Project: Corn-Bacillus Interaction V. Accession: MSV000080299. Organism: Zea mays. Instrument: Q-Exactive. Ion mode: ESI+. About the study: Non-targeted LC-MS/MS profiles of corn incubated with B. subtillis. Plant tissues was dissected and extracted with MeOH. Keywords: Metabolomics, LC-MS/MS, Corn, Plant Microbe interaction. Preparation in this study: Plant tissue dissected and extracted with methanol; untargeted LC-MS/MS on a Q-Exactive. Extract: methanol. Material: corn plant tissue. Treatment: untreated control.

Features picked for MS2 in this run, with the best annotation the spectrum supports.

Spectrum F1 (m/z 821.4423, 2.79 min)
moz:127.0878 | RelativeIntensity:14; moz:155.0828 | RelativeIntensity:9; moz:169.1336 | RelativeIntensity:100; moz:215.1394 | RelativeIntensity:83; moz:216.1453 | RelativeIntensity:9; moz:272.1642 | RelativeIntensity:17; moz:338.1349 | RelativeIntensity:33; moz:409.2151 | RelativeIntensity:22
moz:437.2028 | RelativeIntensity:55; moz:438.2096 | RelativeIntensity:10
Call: Ion C38H61N8O12+, likely [M+H]+ of C38H60N8O12; structure open. Likely class: Polypeptides.
Structure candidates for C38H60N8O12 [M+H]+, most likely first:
CC(C)CC(NC(=O)C(NC(=O)C1CCCN1C(=O)C(CCC(=O)O)NC(=O)C1CCC(=O)N1)C(C)C)C(=O)NCC(=O)N1CCCC1C(=O)NC(C(=O)O)C(C)C (in silico) (17%)
none of these (83%)
Annotated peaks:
127.0878 = C6H11N2O+
169.1336 = C9H17N2O+
215.1394 = C10H19N2O3+
272.1642 = C17H22NO2+

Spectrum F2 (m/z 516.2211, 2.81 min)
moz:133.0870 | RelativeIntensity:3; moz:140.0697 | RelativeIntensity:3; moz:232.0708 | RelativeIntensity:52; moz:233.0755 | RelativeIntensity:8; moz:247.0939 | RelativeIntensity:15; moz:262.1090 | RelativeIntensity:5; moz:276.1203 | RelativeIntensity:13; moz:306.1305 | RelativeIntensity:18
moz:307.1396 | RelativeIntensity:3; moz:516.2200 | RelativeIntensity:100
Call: Ion C25H35NNaO9+, likely [M+Na]+ of C25H35NO9; structure open. Likely class: Benzene and substituted derivatives.
Structure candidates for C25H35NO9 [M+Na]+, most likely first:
COc1cc(C(NCCO)C(CO)Oc2c(OC)cc(C=CCO)cc2OC)cc(OC)c1OC (44%)
COc1cc(C(C(CO)Oc2c(OC)cc(C=CCO)cc2OC)N(C)CCO)cc(OC)c1O (in silico) (4%)
none of these (52%)
Annotated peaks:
133.0870 = C6H13O3+
140.0697 = C7H10NO2+
232.0708 = C11H13NaO4+•
247.0939 = C12H16NaO4+
262.1090 = C14H16NO4+
276.1203 = C13H19NNaO4+
306.1305 = C14H21NNaO5+
307.1396 = C13H23O8+
516.2200 = precursor

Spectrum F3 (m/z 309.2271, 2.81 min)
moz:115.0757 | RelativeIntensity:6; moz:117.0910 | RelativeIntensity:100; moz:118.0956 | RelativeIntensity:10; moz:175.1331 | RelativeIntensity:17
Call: Ion C15H33O6+, likely [M+H]+ of C15H32O6; structure open. Likely class: Organooxygen compounds.
Structure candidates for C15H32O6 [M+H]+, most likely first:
PPG (5), CC(O)COC(C)COC(C)COC(C)COC(C)CO (20%)
OCCCOCCCOCCCOCCCOCCCO (10%)
CC(O)COCC(C)OC(C)COCC(C)OC(C)CO (8%)
CC(O)COC(C)COCC(C)OCC(C)OCC(C)O (5%)
CC(O)COCC(C)OCC(C)OCC(C)OCC(C)O (in silico) (3%)
none of these (54%)
Annotated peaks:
115.0757 = C6H11O2+
117.0910 = C6H13O2+
175.1331 = C9H19O3+

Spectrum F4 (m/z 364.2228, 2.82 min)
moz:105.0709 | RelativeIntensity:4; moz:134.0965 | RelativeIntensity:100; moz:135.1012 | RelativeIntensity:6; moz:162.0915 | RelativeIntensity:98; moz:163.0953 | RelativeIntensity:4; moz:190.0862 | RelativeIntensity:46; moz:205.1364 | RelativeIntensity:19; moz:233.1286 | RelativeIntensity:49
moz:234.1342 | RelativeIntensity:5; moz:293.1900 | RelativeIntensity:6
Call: Ion C19H30N3O4+, likely [M+H]+ of C19H29N3O4; structure open. Likely class: Carboxylic acids and derivatives.
Annotated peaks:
105.0709 = C8H9+
134.0965 = C9H12N+
162.0915 = C10H12NO+
190.0862 = C11H12NO2+
233.1286 = C13H17N2O2+

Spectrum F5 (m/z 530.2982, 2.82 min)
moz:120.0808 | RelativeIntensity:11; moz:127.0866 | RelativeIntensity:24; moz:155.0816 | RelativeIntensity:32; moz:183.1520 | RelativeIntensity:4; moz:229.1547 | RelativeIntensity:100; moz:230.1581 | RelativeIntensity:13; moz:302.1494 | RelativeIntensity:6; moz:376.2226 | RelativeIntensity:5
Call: Ion C27H40N5O6+, likely [M+H]+ of C27H39N5O6; structure open. Likely class: Polypeptides.
Structure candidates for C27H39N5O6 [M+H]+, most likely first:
CCC(C)C(NC(=O)C1CCCN1C(=O)C(Cc1ccccc1)NC(=O)C1CCCN1C(=O)CN)C(=O)O (49%)
CC(C)CC(NC(=O)C1CCCN1C(=O)C(Cc1ccccc1)NC(=O)C1CCCN1C(=O)CN)C(=O)O (21%)
none of these (30%)
Annotated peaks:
120.0808 = C8H10N+
127.0866 = C6H11N2O+
155.0816 = C7H11N2O2+
229.1547 = C11H21N2O3+
302.1494 = C16H20N3O3+
376.2226 = C20H30N3O4+

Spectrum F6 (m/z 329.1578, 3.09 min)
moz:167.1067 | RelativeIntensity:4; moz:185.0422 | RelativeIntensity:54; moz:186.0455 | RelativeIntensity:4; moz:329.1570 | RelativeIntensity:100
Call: Ion C14H26NaO7+, likely [M+Na]+ of C14H26O7; structure open.
Annotated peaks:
167.1067 = C10H15O2+
185.0422 = C6H10NaO5+
329.1570 = precursor

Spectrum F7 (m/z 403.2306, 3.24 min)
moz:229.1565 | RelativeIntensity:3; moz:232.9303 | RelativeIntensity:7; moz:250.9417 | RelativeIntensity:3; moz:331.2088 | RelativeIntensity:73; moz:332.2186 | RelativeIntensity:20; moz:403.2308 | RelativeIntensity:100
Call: Ion C18H36NaO8+, likely [M+Na]+ of C18H36O8; structure open.
Structure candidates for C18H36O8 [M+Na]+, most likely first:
CCC(C)COCCOCCOCCOCCOCCOCCC(=O)O (24%)
CC(O)COC(C)COC(C)COC(C)COC(C)COCCC(=O)O (23%)
CCCCCOCCOCCOCCOCCOCCOCCC(=O)O (4%)
none of these (49%)
Annotated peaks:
331.2088 = C15H32NaO6+ (C3H4O2 lost)
403.2308 = precursor

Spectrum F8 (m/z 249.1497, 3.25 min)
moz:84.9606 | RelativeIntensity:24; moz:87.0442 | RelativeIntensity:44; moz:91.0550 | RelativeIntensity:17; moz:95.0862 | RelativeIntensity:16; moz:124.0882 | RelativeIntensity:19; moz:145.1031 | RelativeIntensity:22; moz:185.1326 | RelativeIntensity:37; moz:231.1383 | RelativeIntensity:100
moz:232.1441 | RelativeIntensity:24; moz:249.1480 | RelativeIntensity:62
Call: Ion formula C15H21O3+; adduct and structure open.
Annotated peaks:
87.0442 = C4H7O2+
91.0550 = C7H7+
95.0862 = C7H11+
185.1326 = C14H17+ (CH2O2 + H2O lost)
231.1383 = C15H19O2+ (H2O lost)
249.1480 = precursor

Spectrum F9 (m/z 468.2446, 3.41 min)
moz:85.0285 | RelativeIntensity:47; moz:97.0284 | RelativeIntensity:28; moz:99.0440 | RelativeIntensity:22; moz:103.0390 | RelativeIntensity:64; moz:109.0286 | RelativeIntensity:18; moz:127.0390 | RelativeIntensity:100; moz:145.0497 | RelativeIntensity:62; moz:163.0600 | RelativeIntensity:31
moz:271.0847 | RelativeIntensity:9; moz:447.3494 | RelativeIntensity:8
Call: Ion C20H38NO11+, likely [M+NH4]+ of C20H34O11; structure open.
Annotated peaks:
85.0285 = C4H5O2+
97.0284 = C5H5O2+
99.0440 = C5H7O2+
103.0390 = C4H7O3+
109.0286 = C6H5O2+
127.0390 = C6H7O3+
145.0497 = C6H9O4+
163.0600 = C6H11O5+

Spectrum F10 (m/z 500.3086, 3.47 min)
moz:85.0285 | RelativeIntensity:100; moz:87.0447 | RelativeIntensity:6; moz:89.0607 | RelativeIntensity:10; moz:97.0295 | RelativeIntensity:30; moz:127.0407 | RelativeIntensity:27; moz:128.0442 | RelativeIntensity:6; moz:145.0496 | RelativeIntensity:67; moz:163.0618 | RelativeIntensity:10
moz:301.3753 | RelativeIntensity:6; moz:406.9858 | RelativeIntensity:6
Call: Ion C22H46NO11+, likely [M+NH4]+ of C22H42O11; structure open. Likely class: Fatty Acyls.
Structure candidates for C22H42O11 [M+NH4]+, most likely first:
decyl beta-maltopyranoside, CCCCCCCCCCOC1OC(CO)C(OC2OC(CO)C(O)C(O)C2O)C(O)C1O (9%)
CCCCCCCCCCOC1OC(CO)C(O)C(O)C1OC1OC(CO)C(O)C(O)C1O (7%)
none of these (84%)
Annotated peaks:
85.0285 = C4H5O2+
87.0447 = C4H7O2+
89.0607 = C4H9O2+
97.0295 = C5H5O2+
145.0496 = C6H9O4+

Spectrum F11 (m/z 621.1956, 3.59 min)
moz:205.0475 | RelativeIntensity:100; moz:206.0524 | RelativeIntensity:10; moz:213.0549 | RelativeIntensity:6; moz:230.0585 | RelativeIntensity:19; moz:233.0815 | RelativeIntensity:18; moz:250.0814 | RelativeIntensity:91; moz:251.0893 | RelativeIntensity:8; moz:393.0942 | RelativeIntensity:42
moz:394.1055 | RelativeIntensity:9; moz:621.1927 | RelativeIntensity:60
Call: Ion C31H34NaO12+, likely [M+Na]+ of C31H34O12; structure open.
Structure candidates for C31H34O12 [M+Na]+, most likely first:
COc1cc(C(O)C(CO)Oc2c(OC)cc(C3Oc4c(O)cc(C=CC=O)cc4C3CO)cc2OC)cc(OC)c1O (in silico) (12%)
COc1cc(C(O)C(CO)Oc2c(OC)cc(C3Oc4c(OC)cc(C=CC(=O)O)cc4C3CO)cc2OC)ccc1O (in silico) (3%)
none of these (85%)
Annotated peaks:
205.0475 = C9H10NaO4+
213.0549 = C13H9O3+
230.0585 = C13H10O4+•
233.0815 = C13H13O4+
250.0814 = C11H15NaO5+•
251.0893 = C11H16NaO5+
393.0942 = C20H18NaO7+
621.1927 = precursor

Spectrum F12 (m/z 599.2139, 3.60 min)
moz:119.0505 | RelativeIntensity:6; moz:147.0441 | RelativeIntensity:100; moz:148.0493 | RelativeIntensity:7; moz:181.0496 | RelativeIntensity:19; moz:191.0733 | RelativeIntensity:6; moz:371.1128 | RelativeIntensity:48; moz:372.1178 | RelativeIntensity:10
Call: Ion C31H35O12+, likely [M+H]+ of C31H34O12; structure open. This ion alone may not settle the call.
Annotated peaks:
147.0441 = C9H7O2+
181.0496 = C9H9O4+
371.1128 = C20H19O7+

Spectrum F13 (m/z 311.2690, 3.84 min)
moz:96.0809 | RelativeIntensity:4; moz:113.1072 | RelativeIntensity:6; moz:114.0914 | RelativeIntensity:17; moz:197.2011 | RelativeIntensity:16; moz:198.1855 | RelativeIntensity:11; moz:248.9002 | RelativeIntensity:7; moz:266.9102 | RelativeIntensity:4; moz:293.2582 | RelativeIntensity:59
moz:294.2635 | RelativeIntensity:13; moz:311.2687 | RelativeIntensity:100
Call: Ion formula C18H35N2O2+; adduct and structure open.
Structure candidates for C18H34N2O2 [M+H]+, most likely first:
1,8-diazacycloicosane-2,9-dione, O=C1CCCCCCCCCCCNC(=O)CCCCCN1 (43%)
none of these (57%)
Annotated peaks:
96.0809 = C6H10N+
113.1072 = C6H13N2+
114.0914 = C6H12NO+
197.2011 = C12H25N2+
198.1855 = C12H24NO+
293.2582 = C18H33N2O+ (H2O lost)
311.2687 = precursor

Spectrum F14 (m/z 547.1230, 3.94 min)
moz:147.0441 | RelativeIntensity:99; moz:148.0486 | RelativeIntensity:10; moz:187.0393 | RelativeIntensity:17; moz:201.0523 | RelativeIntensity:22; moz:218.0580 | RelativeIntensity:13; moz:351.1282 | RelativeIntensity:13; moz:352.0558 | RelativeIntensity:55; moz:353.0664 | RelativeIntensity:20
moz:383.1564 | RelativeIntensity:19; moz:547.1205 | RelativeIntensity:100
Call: Ion C27H24NaO11+, likely [M+Na]+ of C27H24O11; structure open.
Annotated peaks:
147.0441 = C9H7O2+
187.0393 = C11H7O3+
201.0523 = C10H10NaO3+
218.0580 = C12H10O4+•
353.0664 = C19H13O7+
547.1205 = precursor

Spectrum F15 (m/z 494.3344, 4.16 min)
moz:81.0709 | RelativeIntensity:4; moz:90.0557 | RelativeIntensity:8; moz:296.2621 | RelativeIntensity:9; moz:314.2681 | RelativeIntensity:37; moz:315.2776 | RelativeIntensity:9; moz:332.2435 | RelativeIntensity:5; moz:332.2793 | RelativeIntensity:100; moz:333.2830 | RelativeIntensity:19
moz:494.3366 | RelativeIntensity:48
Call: Ion C24H48NO9+, likely [M+H]+ of C24H47NO9; structure open.
Annotated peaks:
81.0709 = C6H9+
90.0557 = C3H8NO2+
314.2681 = C18H36NO3+
332.2435 = C17H34NO5+
332.2793 = C18H38NO4+
494.3366 = precursor

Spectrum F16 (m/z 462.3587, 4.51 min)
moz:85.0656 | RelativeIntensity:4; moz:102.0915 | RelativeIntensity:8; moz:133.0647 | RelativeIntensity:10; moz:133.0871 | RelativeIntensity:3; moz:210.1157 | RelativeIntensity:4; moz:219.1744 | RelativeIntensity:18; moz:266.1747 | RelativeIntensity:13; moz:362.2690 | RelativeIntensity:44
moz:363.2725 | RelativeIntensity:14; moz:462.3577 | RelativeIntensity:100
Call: Ion C28H48NO4+, likely [M+H]+ of C28H47NO4; structure open.
Structure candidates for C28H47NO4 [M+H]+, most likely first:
CC(C)(C)c1cc(CCC(=O)OCCN2C(C)(C)CC(O)CC2(C)C)cc(C(C)(C)C)c1O (in silico) (18%)
CC(C)(C)c1cc(CCC(=O)OC2CC(C)(C)N(CCO)C(C)(C)C2)cc(C(C)(C)C)c1O (6%)
CCCCc1cc(CCC(=O)OCCN2C(C)(C)CC(O)CC2(C)C)cc(CCCC)c1O (5%)
none of these (71%)
Annotated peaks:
85.0656 = C5H9O+
102.0915 = C5H12NO+
133.0647 = C9H9O+
219.1744 = C15H23O+
266.1747 = C15H24NO3+
362.2690 = C22H36NO3+
462.3577 = precursor

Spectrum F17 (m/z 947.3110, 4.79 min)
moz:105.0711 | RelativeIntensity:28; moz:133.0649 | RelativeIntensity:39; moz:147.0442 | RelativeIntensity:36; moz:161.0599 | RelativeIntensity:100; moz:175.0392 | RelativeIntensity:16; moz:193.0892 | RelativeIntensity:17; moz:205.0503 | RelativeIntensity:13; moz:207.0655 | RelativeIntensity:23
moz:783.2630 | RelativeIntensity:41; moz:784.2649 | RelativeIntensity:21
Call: No annotation.

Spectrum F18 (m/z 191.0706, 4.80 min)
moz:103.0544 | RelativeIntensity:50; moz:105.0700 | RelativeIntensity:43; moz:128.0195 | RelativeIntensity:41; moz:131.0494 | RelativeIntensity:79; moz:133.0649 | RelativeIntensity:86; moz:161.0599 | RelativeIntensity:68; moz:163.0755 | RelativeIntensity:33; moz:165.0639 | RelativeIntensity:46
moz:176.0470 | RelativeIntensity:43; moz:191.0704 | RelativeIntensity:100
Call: Ion formula C11H11O3+; adduct and structure open.
Annotated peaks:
103.0544 = C8H7+ (C3H4O3 lost)
105.0700 = C8H9+ (C3H2O3 lost)
131.0494 = C9H7O+ (C2H4O2 lost)
133.0649 = C9H9O+ (C2H2O2 lost)
161.0599 = C10H9O2+ (CH2O lost)
163.0755 = C10H11O2+ (CO lost)
176.0470 = C10H8O3+•
191.0704 = precursor

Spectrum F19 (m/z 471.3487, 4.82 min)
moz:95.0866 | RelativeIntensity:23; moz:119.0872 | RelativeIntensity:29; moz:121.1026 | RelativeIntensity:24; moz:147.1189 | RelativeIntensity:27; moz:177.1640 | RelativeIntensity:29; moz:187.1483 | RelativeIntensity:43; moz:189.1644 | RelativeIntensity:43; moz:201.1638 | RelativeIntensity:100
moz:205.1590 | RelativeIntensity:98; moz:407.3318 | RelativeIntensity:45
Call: Ion formula C30H47O4+; adduct and structure open. Likely class: Prenol lipids.
Structure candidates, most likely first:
euscaphic acid, CC1CCC2(C(=O)O)CCC3(C)C(=CCC4C5(C)CC(O)C(O)C(C)(C)C5CCC43C)C2C1(C)O as [M+H-H2O]+ (30%)
Goreishic acid I, CC1=C2C3=CCC4C5(C)CC(O)C(O)C(C)(C)C5CCC4(C)C3(C)CCC2(C(=O)O)CCC1C as [M+H]+ (4%)
3-Oxopomolic acid, CC1CCC2(C(=O)O)CCC3(C)C(=CCC4C5(C)CCC(=O)C(C)(C)C5CCC43C)C2C1(C)O as [M+H]+ (3%)
none of these (63%)
Annotated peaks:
95.0866 = C7H11+
177.1640 = C13H21+
187.1483 = C14H19+
189.1644 = C14H21+
201.1638 = C15H21+
205.1590 = C14H21O+
407.3318 = C29H43O+ (CH2O2 + H2O lost)

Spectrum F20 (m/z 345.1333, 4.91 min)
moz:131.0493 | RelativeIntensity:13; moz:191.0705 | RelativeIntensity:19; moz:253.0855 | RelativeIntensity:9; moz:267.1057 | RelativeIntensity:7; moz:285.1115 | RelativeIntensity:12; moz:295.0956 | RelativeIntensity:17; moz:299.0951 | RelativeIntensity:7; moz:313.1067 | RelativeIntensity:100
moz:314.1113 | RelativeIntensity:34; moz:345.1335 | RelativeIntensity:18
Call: Ion formula C19H21O6+; adduct and structure open.
Annotated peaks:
131.0493 = C9H7O+
191.0705 = C11H11O3+
253.0855 = C16H13O3+ (C3H8O3 lost)
285.1115 = C17H17O4+ (C2H4O2 lost)
295.0956 = C18H15O4+ (CH6O2 lost)
313.1067 = C18H17O5+ (CH4O lost)
345.1335 = precursor
